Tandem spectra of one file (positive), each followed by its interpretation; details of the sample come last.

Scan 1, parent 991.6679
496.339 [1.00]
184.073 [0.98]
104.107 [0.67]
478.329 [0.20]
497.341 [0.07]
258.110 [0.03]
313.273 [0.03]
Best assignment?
Composition C48H101N2O14P2+; not identified further. (p = 0.98). Elutes at 1083 s.

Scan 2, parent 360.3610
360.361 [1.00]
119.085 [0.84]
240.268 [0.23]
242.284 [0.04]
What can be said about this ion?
Assigned ions: 240.268 C16H34N+, 119.085 C9H11+. Likely formula C25H46N ([M]+, ion C25H46N+). (p = 0.92). Elutes at 1141 s.
Possible structures for C25H46N [M]+ (probability): (4-ethylphenyl)methyl-dimethyl-tetradecylazanium, CCCCCCCCCCCCCC[N+](C)(C)Cc1ccc(CC)cc1 (0.60); other (0.40)

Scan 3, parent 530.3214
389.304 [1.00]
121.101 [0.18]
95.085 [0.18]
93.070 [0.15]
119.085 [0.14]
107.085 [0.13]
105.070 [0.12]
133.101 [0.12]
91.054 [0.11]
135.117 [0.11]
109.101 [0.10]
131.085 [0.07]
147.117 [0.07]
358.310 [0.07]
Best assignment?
Fragments: 389.304 C25H41O3+, 121.101 C9H13+, 119.085 C9H11+, 107.085 C8H11+, 95.085 C7H11+, 93.070 C7H9+. [M+H]+ of LPE 22:4, C27H48NO7P (rule-based lipid annotation). The chain is known only by its carbons and double bonds. Elutes at 1144 s.

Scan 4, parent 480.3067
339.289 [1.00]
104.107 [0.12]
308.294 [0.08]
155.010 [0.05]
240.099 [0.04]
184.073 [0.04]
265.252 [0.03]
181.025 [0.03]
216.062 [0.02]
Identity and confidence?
Assigned ions: 339.289 C21H39O3+, 308.294 C20H38NO+, 155.010 C3H8O5P+. LPE 18:1, C23H46NO7P, [M+H]+; lysophosphatidylethanolamine by its class-specific fragments. Elutes at 1185 s.

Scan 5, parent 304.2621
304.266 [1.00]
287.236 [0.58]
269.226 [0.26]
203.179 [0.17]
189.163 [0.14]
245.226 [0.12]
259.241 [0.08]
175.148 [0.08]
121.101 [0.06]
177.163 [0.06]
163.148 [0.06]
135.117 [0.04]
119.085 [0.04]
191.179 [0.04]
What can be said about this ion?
Peaks explained: 287.236 C20H31O+, 269.226 C20H29+, 203.179 C15H23+. C20H33NO, seen as [M+H]+: FA 20:4 amide. Elutes at 1244 s.

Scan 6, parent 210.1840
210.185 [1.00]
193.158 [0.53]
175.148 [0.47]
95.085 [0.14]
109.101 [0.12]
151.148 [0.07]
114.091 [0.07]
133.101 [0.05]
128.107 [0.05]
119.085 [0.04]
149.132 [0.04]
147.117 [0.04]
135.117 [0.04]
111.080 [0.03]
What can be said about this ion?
Fragments: 193.158 C13H21O+, 175.148 C13H19+, 151.148 C11H19+, 114.091 C6H12NO+, 109.101 C8H13+, 95.085 C7H11+. Composition C13H24NO+; not identified further. (p = 0.99). Elutes at 1252 s.

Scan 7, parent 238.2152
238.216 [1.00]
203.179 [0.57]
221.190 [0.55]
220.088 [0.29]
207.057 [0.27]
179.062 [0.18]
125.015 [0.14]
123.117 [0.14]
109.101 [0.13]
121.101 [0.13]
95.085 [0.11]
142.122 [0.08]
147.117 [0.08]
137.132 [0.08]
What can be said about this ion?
Fragments: 221.190 C15H25O+, 203.179 C15H23+, 123.117 C9H15+, 121.101 C9H13+, 109.101 C8H13+, 95.085 C7H11+. Composition C15H28NO+; not identified further. (p = 0.99). Elutes at 1254 s.

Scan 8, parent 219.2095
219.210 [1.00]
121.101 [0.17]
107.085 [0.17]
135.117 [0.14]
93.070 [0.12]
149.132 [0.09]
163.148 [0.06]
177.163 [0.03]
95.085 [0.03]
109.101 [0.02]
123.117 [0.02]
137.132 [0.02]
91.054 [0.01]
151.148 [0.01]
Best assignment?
Fragment formulas: 121.101 C9H13+, 107.085 C8H11+. Composition C16H27+; not identified further. (p = 1.00). Elutes at 1260 s.

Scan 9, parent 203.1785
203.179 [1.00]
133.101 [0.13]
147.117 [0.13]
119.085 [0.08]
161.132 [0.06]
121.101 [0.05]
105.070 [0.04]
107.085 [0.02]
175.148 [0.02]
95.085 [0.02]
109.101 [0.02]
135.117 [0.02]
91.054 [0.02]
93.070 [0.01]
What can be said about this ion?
Main product ions: 147.117 C11H15+, 133.101 C10H13+, 119.085 C9H11+. Composition C15H23+; not identified further. Possibly formed in the source. (p = 1.00). Elutes at 1263 s.

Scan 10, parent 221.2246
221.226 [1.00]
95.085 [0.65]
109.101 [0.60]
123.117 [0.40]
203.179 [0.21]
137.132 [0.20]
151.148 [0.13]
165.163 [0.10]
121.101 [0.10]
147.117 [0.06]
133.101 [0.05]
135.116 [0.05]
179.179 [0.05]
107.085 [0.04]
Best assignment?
Main product ions: 123.117 C9H15+, 109.101 C8H13+, 95.085 C7H11+. Composition C16H29+; not identified further. (p = 0.99). Elutes at 1267 s.

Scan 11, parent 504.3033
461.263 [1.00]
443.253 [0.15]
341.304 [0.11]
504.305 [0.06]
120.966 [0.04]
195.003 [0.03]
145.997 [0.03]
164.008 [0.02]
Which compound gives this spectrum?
Fragments: 461.263 C21H43NaO7P+, 443.253 C21H41NaO6P+, 341.304 C21H41O3+, 195.003 C3H9NaO6P+. Lipid LPE 18:0 (C23H48NO7P, [M+Na]+), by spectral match. Branching and the place of the chain on the backbone are not determined. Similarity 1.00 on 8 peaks. Elutes at 1416 s.

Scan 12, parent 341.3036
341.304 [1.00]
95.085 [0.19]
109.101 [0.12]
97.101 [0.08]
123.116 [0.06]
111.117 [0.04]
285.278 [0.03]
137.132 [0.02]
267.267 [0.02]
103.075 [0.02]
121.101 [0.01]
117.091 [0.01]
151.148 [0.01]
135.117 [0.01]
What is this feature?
Peaks explained: 123.116 C9H15+, 109.101 C8H13+, 97.101 C7H13+, 95.085 C7H11+. Composition C21H41O3+; not identified further. (p = 1.00). Elutes at 1434 s.

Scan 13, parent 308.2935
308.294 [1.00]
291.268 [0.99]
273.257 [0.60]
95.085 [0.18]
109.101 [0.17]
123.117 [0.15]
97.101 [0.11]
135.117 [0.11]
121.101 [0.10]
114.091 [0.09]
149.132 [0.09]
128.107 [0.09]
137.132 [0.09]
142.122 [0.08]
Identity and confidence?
Fragments: 291.268 C20H35O+, 273.257 C20H33+, 123.117 C9H15+, 109.101 C8H13+, 97.101 C7H13+, 95.085 C7H11+. Composition C20H38NO+; not identified further. (p = 0.99). Elutes at 1526 s.

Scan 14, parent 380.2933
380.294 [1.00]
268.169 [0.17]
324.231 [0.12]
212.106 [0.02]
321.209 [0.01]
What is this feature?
Main product ions: 324.231 C22H30NO+, 268.169 C18H22NO+. Likely formula C26H37NO ([M+H]+, ion C26H38NO+). (p = 0.92). Elutes at 1585 s.
Possible structures for C26H37NO [M+H]+ (probability): 2-phenyl-N-(2,4,6-tritert-butylphenyl)acetamide, CC(C)(C)c1cc(C(C)(C)C)c(NC(=O)Cc2ccccc2)c(C(C)(C)C)c1 (0.22); Cc1ccc(C(=O)Nc2c(C(C)(C)C)cc(C(C)(C)C)cc2C(C)(C)C)cc1 (in silico) (0.04); other (0.74)

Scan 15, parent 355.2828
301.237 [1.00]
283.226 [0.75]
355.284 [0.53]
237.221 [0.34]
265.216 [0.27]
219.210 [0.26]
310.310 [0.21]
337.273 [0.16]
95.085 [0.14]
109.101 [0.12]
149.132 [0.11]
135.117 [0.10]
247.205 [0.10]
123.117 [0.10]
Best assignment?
Fragment formulas: 337.273 C21H37O3+, 301.237 C17H33O4+, 283.226 C17H31O3+, 265.216 C17H29O2+, 237.221 C16H29O+, 219.210 C16H27+. Composition C21H39O4+; not identified further. (p = 0.96). Elutes at 1679 s.
Possible structures for C21H38O4 [M+H]+ (probability): 1,6-dioxacyclotricosane-7,23-dione, O=C1CCCCCCCCCCCCCCCC(=O)OCCCCO1 (0.25); other (0.75)

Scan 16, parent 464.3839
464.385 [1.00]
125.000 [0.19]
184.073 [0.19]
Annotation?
Fragments: 184.073 C5H15NO4P+, 125.000 C2H6O4P+. Composition C25H55NO4P+; not identified further. (p = 0.96). Elutes at 1723 s.

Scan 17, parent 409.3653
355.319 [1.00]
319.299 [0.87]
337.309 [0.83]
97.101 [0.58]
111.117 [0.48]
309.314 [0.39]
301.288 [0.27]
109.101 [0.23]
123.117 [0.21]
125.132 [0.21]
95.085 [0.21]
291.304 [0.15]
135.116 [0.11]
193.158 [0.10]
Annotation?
Main product ions: 355.319 C22H43O3+, 337.309 C22H41O2+, 319.299 C22H39O+. Composition C26H49O3+; not identified further. (p = 0.93). Elutes at 1745 s.

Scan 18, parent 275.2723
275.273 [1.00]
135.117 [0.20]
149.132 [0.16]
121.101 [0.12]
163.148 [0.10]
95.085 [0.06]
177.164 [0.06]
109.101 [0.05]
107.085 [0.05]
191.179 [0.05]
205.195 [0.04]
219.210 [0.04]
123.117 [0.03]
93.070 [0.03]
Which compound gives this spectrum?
Fragments: 163.148 C12H19+, 149.132 C11H17+, 135.117 C10H15+, 121.101 C9H13+. Composition C20H35+; not identified further. Class: Unsaturated hydrocarbons. (p = 1.00). Elutes at 1781 s.

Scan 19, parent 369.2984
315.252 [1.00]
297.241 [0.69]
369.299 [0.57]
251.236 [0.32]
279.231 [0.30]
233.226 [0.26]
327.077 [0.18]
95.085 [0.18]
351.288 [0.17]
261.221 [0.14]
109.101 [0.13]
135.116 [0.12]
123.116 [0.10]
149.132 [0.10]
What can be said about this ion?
Main product ions: 315.252 C18H35O4+, 297.241 C18H33O3+, 251.236 C17H31O+. Composition C22H41O4+; not identified further. (p = 0.92). Elutes at 1859 s.
Possible structures (probability): 1,6-dioxacyclotetracosane-7,24-dione, O=C1CCCCCCCCCCCCCCCCC(=O)OCCCCO1 as [M+H]+ (0.25); O=C(O)CCCCCCCCCCCCCCCCC(=O)OCCCCO as [M+H-H2O]+ (in silico) (0.04); other (0.71)

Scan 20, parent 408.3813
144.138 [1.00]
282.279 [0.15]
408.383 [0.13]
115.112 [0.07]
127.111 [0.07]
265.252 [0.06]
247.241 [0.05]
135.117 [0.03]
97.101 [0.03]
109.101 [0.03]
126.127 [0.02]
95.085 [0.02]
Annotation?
Fragments: 282.279 C18H36NO+, 144.138 C8H18NO+, 127.111 C8H15O+, 115.112 C7H15O+. Composition C26H50NO2+; not identified further. (p = 0.92). Elutes at 2036 s.

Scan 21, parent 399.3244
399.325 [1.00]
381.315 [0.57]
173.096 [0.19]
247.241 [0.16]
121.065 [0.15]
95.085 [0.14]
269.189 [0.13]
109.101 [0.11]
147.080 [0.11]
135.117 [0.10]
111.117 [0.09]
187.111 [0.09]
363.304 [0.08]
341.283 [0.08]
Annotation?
Fragments: 381.315 C27H41O+, 269.189 C19H25O+, 247.241 C18H31+, 173.096 C12H13O+, 121.065 C8H9O+, 95.085 C7H11+. Tentative composition C27H43O2+. Class: Steroids and steroid derivatives. (p = 0.78). Elutes at 2056 s.

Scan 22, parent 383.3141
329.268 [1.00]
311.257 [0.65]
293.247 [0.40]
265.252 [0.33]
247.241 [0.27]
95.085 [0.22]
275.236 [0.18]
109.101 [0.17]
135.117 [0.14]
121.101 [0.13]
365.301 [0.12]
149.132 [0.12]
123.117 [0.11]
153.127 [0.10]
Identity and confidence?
Main product ions: 329.268 C19H37O4+, 311.257 C19H35O3+. Composition C23H43O4+; not identified further. (p = 0.98). Elutes at 2066 s.

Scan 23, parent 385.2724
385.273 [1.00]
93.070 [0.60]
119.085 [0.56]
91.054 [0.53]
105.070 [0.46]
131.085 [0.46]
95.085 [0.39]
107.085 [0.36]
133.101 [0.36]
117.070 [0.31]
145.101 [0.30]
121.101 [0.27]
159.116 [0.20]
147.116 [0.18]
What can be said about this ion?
Assigned ions: 119.085 C9H11+, 93.070 C7H9+, 91.054 C7H7+. Composition C25H37O3+; not identified further. (p = 1.00). Elutes at 2088 s.

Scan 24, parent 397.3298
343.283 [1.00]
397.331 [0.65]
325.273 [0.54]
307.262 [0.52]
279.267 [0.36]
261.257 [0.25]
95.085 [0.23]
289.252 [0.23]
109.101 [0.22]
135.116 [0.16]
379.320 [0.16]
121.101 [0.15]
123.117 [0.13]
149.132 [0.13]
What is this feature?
Fragments: 343.283 C20H39O4+, 325.273 C20H37O3+, 307.262 C20H35O2+. Composition C24H45O4+; not identified further. (p = 0.95). Elutes at 2306 s.
Possible structures for C24H44O4 [M+H]+ (probability): 1,6-dioxacyclohexacosane-7,26-dione, O=C1CCCCCCCCCCCCCCCCCCC(=O)OCCCCO1 (0.11); other (0.89)

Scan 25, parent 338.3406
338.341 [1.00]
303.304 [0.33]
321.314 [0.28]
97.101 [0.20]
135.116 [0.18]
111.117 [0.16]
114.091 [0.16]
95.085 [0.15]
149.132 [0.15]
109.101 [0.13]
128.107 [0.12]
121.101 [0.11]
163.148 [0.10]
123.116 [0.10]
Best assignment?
Peaks explained: 321.314 C22H41O+, 303.304 C22H39+. Lipid FA 22:1 amide (C22H43NO, [M+H]+); chains and positions are not fixed. (p = 0.98). Elutes at 2313 s.

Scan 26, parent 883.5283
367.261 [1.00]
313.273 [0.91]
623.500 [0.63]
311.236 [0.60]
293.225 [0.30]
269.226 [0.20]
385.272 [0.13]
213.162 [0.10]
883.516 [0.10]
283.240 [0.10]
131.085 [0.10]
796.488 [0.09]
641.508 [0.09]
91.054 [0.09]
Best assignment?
Fragments: 313.273 C19H37O3+, 311.236 C22H31O+, 293.225 C22H29+, 269.226 C20H29+. Lipid PI 38:6 (C47H79O13P, [M+H]+); chains and positions are not fixed. (p = 0.94). Elutes at 2607 s.

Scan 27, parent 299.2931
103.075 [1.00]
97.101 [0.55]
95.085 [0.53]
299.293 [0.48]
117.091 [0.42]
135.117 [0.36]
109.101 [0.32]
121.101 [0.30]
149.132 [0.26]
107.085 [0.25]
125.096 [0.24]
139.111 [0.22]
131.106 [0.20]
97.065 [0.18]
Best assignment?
Assigned ions: 103.075 C5H11O2+, 97.101 C7H13+, 95.085 C7H11+. Composition C19H39O2+; not identified further. Class: Fatty Acyls. (p = 1.00). Elutes at 2679 s.

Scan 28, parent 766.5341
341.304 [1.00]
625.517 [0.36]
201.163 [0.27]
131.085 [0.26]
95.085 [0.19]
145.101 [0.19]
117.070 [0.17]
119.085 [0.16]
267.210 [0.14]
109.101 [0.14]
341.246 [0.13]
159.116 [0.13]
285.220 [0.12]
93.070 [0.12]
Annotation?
Assigned ions: 341.304 C21H41O3+, 201.163 C15H21+, 131.085 C10H11+, 95.085 C7H11+. Composition C43H77NO8P+; not identified further. (p = 1.00). Elutes at 2719 s.

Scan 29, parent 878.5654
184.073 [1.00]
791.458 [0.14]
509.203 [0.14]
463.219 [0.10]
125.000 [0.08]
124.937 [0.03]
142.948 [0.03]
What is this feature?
Main product ions: 184.073 C5H15NO4P+, 125.000 C2H6O4P+. Lipid: PC 44:12 (C52H80NO8P, [M+H]+). Elutes at 2803 s.

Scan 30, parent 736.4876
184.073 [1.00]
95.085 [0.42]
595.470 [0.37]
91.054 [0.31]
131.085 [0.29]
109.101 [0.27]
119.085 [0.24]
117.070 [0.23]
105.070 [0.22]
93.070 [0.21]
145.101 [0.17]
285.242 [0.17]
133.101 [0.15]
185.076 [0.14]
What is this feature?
Fragment formulas: 184.073 C5H15NO4P+, 95.085 C7H11+. Composition C41H71NO8P+; not identified further. Class: Glycerophospholipids. (p = 1.00). Elutes at 2821 s.

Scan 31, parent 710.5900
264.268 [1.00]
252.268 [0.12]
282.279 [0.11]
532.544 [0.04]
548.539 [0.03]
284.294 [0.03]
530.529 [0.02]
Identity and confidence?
Main product ions: 282.279 C18H36NO+, 264.268 C18H34N+, 252.268 C17H34N+. Composition C42H80NO7+; not identified further. Class: Sphingolipids. (p = 1.00). Elutes at 2896 s.

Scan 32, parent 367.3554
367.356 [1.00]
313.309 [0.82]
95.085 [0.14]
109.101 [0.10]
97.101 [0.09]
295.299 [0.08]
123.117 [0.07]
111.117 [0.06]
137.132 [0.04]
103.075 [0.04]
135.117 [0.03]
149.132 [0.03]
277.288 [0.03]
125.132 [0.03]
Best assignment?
Fragments: 313.309 C20H41O2+, 109.101 C8H13+, 97.101 C7H13+, 95.085 C7H11+. Composition C24H47O2+; not identified further. (p = 0.92). Elutes at 2916 s.

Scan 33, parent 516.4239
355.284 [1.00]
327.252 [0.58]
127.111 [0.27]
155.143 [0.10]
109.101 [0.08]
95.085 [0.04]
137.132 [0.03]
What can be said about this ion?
Peaks explained: 355.284 C21H39O4+, 327.252 C19H35O4+, 127.111 C8H15O+. Likely formula C29H54O6 ([M+NH4]+, ion C29H58NO6+). Class: Glycerolipids. (p = 0.99). Elutes at 2923 s.

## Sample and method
Organism: Mus musculus
Mass spectrometer: LTQ Orbitrap Velos
Sample: material: brain cortex; method: LC-MS/MS lipidomics, positive mode, C18 150 mm; extract: MPLEx chloroform/methanol, lipid phase; treatment: West Nile virus E218A mutant; strain: C57BL/6J; time: 4 days
Project: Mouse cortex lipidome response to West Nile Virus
